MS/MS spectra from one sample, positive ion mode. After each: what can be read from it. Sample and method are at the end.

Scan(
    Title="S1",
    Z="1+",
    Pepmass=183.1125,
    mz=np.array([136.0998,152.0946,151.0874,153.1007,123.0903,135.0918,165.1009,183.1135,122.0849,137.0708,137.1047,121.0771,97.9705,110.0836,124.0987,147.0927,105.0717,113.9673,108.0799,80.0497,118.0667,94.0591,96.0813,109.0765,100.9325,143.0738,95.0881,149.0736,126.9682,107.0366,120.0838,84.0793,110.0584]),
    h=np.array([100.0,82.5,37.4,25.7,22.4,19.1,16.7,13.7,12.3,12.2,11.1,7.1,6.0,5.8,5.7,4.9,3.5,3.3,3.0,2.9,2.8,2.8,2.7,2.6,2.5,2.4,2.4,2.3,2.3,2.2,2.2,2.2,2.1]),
    ann=["C8H12N2+•","C8H12N2O+•","C8H11N2O+ loss of CH4O","","","C8H11N2+ loss of CH4O2","","C9H15N2O2+ (precursor)","C7H10N2+•","C7H9N2O+ loss of C2H6O","","C7H9N2+ loss of C2H6O2","","","","C9H11N2+ loss of 2 H2O","","","","","","","","","","","","","","","","",""]
)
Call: Likely formula C9H14N2O2 ([M+H]+, ion C9H15N2O2+). Eluted at 1.3 min.
Ranked candidates for C9H14N2O2 [M+H]+: Cc1nc(C)c(C(O)CO)nc1C (in silico) (0.17); 2-[5-(2-hydroxyethyl)-6-methylpyrazin-2-yl]ethanol, Cc1nc(CCO)cnc1CCO (0.10); none of these (0.73)

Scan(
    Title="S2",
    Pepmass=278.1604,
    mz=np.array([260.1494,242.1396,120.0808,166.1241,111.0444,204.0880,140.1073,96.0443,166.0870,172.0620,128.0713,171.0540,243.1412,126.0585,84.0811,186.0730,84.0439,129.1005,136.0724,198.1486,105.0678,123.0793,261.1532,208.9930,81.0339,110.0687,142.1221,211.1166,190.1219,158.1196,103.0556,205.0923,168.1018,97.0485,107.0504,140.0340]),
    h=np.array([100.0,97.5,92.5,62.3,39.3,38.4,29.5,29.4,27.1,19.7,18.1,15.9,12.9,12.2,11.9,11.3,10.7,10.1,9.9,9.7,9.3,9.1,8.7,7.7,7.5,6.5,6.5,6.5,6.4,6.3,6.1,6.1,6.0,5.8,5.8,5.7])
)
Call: Unassigned. Eluted at 1.4 min.

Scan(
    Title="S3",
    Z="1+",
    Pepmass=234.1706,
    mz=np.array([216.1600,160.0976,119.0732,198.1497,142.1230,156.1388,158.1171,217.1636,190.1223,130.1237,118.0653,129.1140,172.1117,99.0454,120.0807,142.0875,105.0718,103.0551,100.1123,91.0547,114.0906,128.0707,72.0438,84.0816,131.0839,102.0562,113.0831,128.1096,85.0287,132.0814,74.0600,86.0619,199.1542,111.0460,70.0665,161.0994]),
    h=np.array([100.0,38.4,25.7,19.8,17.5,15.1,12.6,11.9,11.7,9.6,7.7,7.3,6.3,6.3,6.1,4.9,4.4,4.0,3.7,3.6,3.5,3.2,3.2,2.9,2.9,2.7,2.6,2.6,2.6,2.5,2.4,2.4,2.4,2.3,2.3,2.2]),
    ann=["C11H22NO3+ loss of H2O","C7H14NO3+ loss of C4H10O","C8H9N+•","C11H20NO2+ loss of 2 H2O","C8H16NO+ loss of C3H8O3","C9H18NO+ loss of C2H6O3","C8H16NO2+ loss of C3H8O2","","","C7H16NO+","C8H8N+","","","C5H7O2+","C8H10N+","","","C8H7+","","","","","","","","","","","","","","","","","",""]
)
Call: Likely formula C11H23NO4 ([M+H]+, ion C11H24NO4+). Eluted at 1.5 min.
Ranked candidates for C11H23NO4 [M+H]+: Sinbaglustat, CCCCCN1CC(O)C(O)C(O)C1CO (0.13); 3,4,5-trihydroxy-2-(pentylamino)hexanal, CCCCCNC(C=O)C(O)C(O)C(C)O (0.05); none of these (0.82)

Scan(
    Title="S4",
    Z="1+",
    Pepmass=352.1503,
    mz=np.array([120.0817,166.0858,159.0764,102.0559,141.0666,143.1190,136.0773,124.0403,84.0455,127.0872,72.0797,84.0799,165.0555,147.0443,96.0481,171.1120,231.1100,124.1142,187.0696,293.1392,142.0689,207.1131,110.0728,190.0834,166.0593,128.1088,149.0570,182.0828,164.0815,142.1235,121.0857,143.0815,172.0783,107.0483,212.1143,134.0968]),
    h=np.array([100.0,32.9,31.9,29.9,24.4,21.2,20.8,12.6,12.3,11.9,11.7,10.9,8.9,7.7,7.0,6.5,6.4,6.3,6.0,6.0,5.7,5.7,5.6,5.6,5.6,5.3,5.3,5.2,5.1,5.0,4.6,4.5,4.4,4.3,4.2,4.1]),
    ann=["C8H10N+","C9H12NO2+","C6H11N2O3+","C4H8NO2+","C6H9N2O2+","C7H15N2O+","C8H10NO+","C6H6NO2+","C4H6NO+","C6H11N2O+","","C5H10N+","C9H9O3+","C9H7O2+","","","","","","","","C11H15N2O2+","","C6H12N3O4+","","","C4H9N2O4+","C9H12NO3+","C8H10N3O+","C8H16NO+","","C6H11N2O2+","","","","C9H12N+"]
)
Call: Likely formula C16H21N3O6 ([M+H]+, ion C16H22N3O6+). Eluted at 2.2 min.
Ranked candidates for C16H21N3O6 [M+H]+: Gly-Glu-Phe, NCC(=O)NC(CCC(=O)O)C(=O)NC(Cc1ccccc1)C(=O)O (0.10); Glu-Gly-Phe, NC(CCC(=O)O)C(=O)NCC(=O)NC(Cc1ccccc1)C(=O)O (0.04); none of these (0.86)

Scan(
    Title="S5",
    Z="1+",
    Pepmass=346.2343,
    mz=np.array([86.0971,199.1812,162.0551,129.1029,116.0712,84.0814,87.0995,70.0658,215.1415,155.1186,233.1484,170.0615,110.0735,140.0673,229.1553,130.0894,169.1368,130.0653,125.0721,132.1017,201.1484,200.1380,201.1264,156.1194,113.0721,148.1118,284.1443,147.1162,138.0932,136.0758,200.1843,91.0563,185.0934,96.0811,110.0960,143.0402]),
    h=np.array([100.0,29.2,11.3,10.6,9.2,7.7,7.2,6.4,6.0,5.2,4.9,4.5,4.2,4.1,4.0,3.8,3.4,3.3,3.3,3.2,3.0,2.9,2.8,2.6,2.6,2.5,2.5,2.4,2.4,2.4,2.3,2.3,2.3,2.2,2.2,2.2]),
    ann=["C5H12N+","C11H23N2O+","C9H8NO2+","C6H13N2O+","C5H10NO2+","C5H10N+","","C4H8N+","","C8H15N2O+","","C11H8NO+","","","C11H21N2O3+","","","","","","","","","","","","","","","","","","","","",""]
)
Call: Likely formula C16H31N3O5 ([M+H]+, ion C16H32N3O5+). Eluted at 2.5 min.

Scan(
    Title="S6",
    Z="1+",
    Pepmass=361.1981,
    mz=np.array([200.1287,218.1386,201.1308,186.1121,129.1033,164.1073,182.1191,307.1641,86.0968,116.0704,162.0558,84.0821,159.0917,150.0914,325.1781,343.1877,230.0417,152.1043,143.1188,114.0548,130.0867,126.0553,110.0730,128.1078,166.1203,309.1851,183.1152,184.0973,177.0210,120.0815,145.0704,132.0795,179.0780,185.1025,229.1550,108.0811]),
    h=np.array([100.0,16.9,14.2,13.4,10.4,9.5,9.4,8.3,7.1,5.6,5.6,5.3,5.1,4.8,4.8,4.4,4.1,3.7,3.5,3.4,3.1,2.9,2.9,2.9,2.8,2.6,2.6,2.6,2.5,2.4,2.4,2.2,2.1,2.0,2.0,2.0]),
    ann=["C10H18NO3+","C10H20NO4+","","C9H16NO3+","C6H13N2O+","C10H14NO+","C10H16NO2+","","C5H12N+","C5H10NO2+","C9H8NO2+","C5H10N+","C10H11N2+","C9H12NO+","C16H25N2O5+ loss of 2 H2O","C16H27N2O6+ loss of H2O","","","","","","","","","","","","","","","","","","","",""]
)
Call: Composition C16H29N2O7+; not identified further. Eluted at 2.5 min.

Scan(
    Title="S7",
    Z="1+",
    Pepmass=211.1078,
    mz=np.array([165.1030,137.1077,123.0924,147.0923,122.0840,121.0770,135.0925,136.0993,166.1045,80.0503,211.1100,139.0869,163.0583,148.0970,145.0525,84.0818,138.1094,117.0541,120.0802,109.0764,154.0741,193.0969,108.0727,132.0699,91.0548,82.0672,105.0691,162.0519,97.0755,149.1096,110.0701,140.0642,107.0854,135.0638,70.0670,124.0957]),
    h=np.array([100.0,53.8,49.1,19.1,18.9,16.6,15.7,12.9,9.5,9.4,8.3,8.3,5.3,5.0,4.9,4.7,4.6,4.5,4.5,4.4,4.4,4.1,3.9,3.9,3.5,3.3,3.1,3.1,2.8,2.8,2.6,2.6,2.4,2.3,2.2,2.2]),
    ann=["C9H13N2O+ loss of CH2O2","C8H13N2+ loss of C2H2O3","C7H11N2+ loss of C3H4O3","C9H11N2+ loss of CH2O2 + H2O","C7H10N2+•","C7H9N2+ loss of C3H6O3","C8H11N2+ loss of C2H4O3","C8H12N2+•","","C5H6N+","C10H15N2O3+ (precursor)","C7H11N2O+ loss of C3H4O2","","","","C5H10N+","","C5H9O3+ loss of C5H6N2","C8H10N+ loss of C2H5NO3","C6H9N2+","","C10H13N2O2+ loss of H2O","","","","","","","","","","","","","",""]
)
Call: Likely formula C10H14N2O3 ([M+H]+, ion C10H15N2O3+). Eluted at 2.5 min.
Ranked candidates for C10H14N2O3 [M+H]+: Cc1nc(C)c(CC(O)C(=O)O)nc1C (in silico) (0.10); 2-hydroxy-3-methyl-3-(5-methylpyrazin-2-yl)butanoic acid, Cc1cnc(C(C)(C)C(O)C(=O)O)cn1 (0.05); Cc1nc(C)c(C(C)(O)C(=O)O)nc1C (in silico) (0.03); none of these (0.82)

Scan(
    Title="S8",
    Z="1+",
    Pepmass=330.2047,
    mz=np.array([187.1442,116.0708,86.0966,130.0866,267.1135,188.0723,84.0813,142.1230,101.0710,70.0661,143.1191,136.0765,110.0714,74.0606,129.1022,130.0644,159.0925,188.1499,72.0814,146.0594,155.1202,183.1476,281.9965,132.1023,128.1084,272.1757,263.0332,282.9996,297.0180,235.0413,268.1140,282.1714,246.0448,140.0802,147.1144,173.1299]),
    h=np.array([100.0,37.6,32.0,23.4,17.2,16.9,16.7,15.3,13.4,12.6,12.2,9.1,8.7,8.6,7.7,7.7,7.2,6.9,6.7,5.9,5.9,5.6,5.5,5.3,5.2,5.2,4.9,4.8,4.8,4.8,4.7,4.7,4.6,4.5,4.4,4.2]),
    ann=["C9H19N2O2+","C5H10NO2+","C5H12N+","C6H12NO2+","","","C5H10N+","C8H16NO+","C4H9N2O+","C4H8N+","C7H15N2O+","C8H10NO+","C5H8N3+","C3H8NO+","C6H13N2O+","C9H8N+","C10H11N2+","","C4H10N+","C9H8NO+","","","","C6H14NO2+","C7H14NO+","","","","","","","","","","C6H15N2O2+","C8H17N2O2+"]
)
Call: Likely formula C15H27N3O5 ([M+H]+, ion C15H28N3O5+). Class: Carboxylic acids and derivatives. Eluted at 2.5 min.

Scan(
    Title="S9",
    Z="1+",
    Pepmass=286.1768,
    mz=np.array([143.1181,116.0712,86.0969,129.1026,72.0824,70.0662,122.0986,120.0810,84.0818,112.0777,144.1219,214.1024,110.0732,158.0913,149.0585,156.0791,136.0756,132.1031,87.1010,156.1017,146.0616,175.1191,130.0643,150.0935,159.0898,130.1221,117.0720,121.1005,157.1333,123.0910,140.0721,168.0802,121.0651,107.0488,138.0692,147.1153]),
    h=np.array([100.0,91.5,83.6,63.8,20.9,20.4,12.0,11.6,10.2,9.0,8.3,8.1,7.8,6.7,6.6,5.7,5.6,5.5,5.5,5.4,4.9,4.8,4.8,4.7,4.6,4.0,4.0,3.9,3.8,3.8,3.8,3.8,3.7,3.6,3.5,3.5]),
    ann=["C7H15N2O+","C5H10NO2+","C5H12N+","C6H13N2O+","","C4H8N+","","C8H10N+","C5H10N+","","","","","","","","C8H10NO+","C6H14NO2+","","C8H14NO2+","C9H8NO+","","","","","","","","","","","","","","",""]
)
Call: Likely formula C13H23N3O4 ([M+H]+, ion C13H24N3O4+). Eluted at 2.7 min.

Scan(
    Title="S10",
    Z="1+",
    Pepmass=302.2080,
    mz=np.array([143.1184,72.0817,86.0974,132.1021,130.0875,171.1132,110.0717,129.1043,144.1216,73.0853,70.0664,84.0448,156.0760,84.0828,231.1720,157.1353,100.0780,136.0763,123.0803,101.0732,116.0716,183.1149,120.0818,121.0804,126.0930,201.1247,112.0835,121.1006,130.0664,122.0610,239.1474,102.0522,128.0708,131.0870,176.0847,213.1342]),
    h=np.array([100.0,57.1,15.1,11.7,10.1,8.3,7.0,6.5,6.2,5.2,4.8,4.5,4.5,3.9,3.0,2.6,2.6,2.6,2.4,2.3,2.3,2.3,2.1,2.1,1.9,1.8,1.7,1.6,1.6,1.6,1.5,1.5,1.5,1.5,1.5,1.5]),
    ann=["C7H15N2O+","C4H10N+","C5H12N+","C6H14NO2+","","","","","","","C4H8N+","","","","","","","","","","C5H10NO2+","","C8H10N+","","C7H12NO+","","","","","","","","","","",""]
)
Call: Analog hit: H-Leu-Ile-OH | CCC(C)C(NC(=O)C(N)CC(C)C)C(=O)O | [M+H]+ | delta +57.0215 | +C2H3NO. Ion C14H28N3O4+, neutral C14H27N3O4. The scaffold is a hypothesis. Eluted at 2.8 min.

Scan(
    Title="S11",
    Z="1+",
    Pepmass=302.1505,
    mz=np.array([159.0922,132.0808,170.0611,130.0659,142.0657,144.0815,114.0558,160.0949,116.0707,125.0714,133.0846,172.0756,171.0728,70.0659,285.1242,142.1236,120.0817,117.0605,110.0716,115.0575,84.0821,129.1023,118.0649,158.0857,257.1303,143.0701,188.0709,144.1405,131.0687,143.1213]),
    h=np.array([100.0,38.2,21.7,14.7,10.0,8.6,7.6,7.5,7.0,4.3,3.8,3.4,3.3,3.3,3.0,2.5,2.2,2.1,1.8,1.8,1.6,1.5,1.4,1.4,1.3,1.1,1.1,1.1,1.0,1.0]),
    ann=["C10H11N2+","C9H10N+","C11H8NO+","","","C10H10N+","","","","","","","","","C16H17N2O3+ loss of NH3","","","","","","","","","","C15H17N2O2+ loss of CH3NO","","","","",""]
)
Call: Level 3: C16H19N3O3 | [M+H]+ | trp-pro or isomer | NC(Cc1c[nH]c2ccccc12)C(=O)N1CCCC1C(=O)O. Compound class: Organic acids and derivatives > Carboxylic acids and derivatives. Eluted at 3.1 min.

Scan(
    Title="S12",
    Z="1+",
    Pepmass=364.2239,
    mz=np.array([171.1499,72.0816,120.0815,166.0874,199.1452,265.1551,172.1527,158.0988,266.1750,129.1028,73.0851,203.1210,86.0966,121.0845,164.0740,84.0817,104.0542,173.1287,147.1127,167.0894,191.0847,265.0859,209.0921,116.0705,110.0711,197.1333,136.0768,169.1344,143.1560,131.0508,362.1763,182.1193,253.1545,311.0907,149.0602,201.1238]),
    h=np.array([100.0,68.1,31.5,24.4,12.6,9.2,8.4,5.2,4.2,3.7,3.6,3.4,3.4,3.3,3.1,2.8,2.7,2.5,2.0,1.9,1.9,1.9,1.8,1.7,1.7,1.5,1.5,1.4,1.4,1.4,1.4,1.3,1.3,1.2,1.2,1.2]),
    ann=["C9H19N2O+","C4H10N+","C8H10N+","C9H12NO2+","C10H19N2O2+","C14H21N2O3+ loss of C5H9NO","","","C15H24NO3+ loss of C4H6N2O","","","","","","","","","","","","","","","","","","","","","","","","","","",""]
)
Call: Likely formula C19H29N3O4 ([M+H]+, ion C19H30N3O4+). Class: Polypeptides. Eluted at 3.3 min.
Ranked candidates for C19H29N3O4 [M+H]+: Val-Val-Phe, CC(C)C(N)C(=O)NC(C(=O)NC(Cc1ccccc1)C(=O)O)C(C)C (0.29); none of these (0.71)

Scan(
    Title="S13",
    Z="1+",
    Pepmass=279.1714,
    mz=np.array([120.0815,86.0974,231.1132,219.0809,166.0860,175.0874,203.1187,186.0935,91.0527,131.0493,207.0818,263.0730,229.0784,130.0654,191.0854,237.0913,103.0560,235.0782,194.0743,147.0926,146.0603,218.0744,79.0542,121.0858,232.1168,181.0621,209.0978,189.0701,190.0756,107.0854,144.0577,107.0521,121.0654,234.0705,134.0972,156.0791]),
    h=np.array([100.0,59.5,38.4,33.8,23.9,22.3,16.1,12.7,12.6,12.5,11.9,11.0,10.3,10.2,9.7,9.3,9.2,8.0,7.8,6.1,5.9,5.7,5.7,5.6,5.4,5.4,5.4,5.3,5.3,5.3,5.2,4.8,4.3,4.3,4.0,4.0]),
    ann=["C8H10N+","C5H12N+","C13H15N2O2+ loss of C2H8O","","C9H12NO2+","C10H11N2O+","C12H15N2O+ loss of C3H8O2","","","C9H7O+","","","","C9H8N+","","","","","","C9H11N2+","C9H8NO+","","C6H7+","","","C8H9N2O3+ loss of C7H14","","","","C8H11+","","","C8H9O+","","C9H12N+",""]
)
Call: Composition C15H23N2O3+; not identified further. Class: Carboxylic acids and derivatives. May be an in-source fragment. Eluted at 3.7 min.

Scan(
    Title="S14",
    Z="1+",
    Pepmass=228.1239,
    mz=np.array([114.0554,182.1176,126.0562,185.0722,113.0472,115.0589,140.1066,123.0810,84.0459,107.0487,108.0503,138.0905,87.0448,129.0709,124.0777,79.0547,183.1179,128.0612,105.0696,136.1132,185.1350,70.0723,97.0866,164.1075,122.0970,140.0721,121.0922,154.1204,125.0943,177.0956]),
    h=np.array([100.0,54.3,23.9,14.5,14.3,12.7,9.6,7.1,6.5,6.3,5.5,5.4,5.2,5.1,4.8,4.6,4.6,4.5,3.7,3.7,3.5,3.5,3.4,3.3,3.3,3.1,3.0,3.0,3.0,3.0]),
    ann=["C5H8NO2+","C10H16NO2+ loss of CH2O2","C6H8NO2+","","","","C8H14NO+ loss of C3H4O3","C8H11O+","","C7H7O+","","","C4H7O2+","C10H9+ loss of CH9NO4","","C6H7+","","","","","","","","","","","","","",""]
)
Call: Likely formula C11H17NO4 ([M+H]+, ion C11H18NO4+). Eluted at 3.8 min.
Ranked candidates for C11H17NO4 [M+H]+: CCC(C)C(C(=O)O)n1c(O)cc(C)c1O (in silico) (0.19); none of these (0.81)

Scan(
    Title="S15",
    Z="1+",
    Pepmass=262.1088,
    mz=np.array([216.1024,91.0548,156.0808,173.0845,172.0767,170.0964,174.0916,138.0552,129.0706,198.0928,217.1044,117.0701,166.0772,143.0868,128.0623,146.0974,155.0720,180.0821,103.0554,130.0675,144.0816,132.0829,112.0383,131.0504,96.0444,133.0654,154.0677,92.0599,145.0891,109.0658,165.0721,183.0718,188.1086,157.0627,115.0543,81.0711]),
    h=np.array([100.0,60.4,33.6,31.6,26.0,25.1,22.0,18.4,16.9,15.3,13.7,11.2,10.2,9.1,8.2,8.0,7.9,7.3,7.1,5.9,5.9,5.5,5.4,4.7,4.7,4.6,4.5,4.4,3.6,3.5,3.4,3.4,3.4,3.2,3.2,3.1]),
    ann=["C13H14NO2+ loss of CH2O2","C7H7+","C11H10N+","C11H11NO+•","C11H10NO+ loss of C3H6O3","C12H12N+ loss of C2H4O4","C11H12NO+ loss of C3H4O3","C7H8NO2+","C10H9+","C13H12NO+ loss of CH2O2 + H2O","","C9H9+","C13H10+•","C11H11+","","C10H12N+","C8H11O3+","C13H10N+ loss of CH6O4","C8H7+","","C10H10N+","","","C9H7O+","C5H6NO+","C9H9O+","","","","","","","","","",""]
)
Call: Likely formula C14H15NO4 ([M+H]+, ion C14H16NO4+). Eluted at 3.9 min.

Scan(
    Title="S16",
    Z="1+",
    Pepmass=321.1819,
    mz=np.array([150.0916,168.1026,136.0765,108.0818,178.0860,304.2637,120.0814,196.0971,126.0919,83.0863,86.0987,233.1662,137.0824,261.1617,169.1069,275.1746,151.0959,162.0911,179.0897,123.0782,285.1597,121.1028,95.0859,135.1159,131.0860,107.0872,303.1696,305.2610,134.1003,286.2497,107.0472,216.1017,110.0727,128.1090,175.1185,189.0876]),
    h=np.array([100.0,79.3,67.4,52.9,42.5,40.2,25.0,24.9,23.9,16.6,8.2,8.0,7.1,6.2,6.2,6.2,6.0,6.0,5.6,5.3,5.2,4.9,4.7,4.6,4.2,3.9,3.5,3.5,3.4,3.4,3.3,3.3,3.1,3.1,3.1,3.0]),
    ann=["C9H12NO+","C9H14NO2+","C8H10NO+","C7H10N+","C10H12NO2+","","C8H10N+","C10H14NO3+","C7H12NO+","C6H11+","","C14H21N2O+ loss of C3H4O3","","C15H21N2O2+ loss of C2H4O2","","C16H23N2O2+ loss of CH2O2","","C10H12NO+","","","C17H21N2O2+ loss of 2 H2O","C9H13+","C7H11+","","C10H11+","","","","","","","","","","",""]
)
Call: Likely formula C17H24N2O4 ([M+H]+, ion C17H25N2O4+). Eluted at 4.1 min.

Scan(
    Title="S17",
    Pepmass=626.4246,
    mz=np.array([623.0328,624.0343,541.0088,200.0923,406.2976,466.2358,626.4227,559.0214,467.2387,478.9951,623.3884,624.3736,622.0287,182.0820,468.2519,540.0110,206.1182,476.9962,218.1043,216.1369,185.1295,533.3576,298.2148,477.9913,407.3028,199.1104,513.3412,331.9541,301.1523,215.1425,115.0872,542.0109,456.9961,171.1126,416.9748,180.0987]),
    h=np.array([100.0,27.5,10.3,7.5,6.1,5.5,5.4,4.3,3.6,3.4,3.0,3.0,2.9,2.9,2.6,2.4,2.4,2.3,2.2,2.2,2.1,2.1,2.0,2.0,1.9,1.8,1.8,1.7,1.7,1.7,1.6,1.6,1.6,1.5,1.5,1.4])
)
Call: Unknown. Eluted at 4.4 min.

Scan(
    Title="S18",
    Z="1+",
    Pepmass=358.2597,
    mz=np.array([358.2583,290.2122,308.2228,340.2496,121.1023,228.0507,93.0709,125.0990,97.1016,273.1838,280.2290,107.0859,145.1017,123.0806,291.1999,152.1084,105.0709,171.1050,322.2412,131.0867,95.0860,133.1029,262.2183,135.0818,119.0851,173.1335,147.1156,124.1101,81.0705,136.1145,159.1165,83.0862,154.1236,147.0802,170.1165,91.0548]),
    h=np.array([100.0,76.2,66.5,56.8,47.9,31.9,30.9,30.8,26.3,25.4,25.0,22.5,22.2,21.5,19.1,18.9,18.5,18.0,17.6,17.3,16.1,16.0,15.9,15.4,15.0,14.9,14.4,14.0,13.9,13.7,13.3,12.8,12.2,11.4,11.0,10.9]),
    ann=["C19H36NO5+ (precursor)","C18H28NO2+ loss of CH8O3","C18H30NO3+ loss of CH6O2","C19H34NO4+ loss of H2O","C9H13+","","C7H9+","","C7H13+","","C17H30NO2+ loss of C2H6O3","C8H11+","C11H13+","C8H11O+","","C9H14NO+","C8H9+","C12H13N+•","C19H32NO3+ loss of 2 H2O","C10H11+","C7H11+","","C17H28NO+ loss of C2H8O4","C9H11O+","C9H11+","C13H17+","","","C6H9+","","C12H15+","C6H11+","C9H16NO+","C10H11O+","","C7H7+"]
)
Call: Likely formula C19H35NO5 ([M+H]+, ion C19H36NO5+). Eluted at 4.4 min.

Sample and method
Organism or sample type: Mus musculus
Acquired on: maXis
Study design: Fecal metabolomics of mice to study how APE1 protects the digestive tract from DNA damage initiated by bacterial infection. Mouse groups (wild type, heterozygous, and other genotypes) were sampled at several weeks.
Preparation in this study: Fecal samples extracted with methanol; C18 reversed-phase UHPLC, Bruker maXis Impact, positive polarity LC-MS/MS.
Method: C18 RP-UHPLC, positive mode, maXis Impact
Extract: methanol
Material: feces
Project: SEED Mouse Fecal
Keywords: mouse, fecal, SEED
Repository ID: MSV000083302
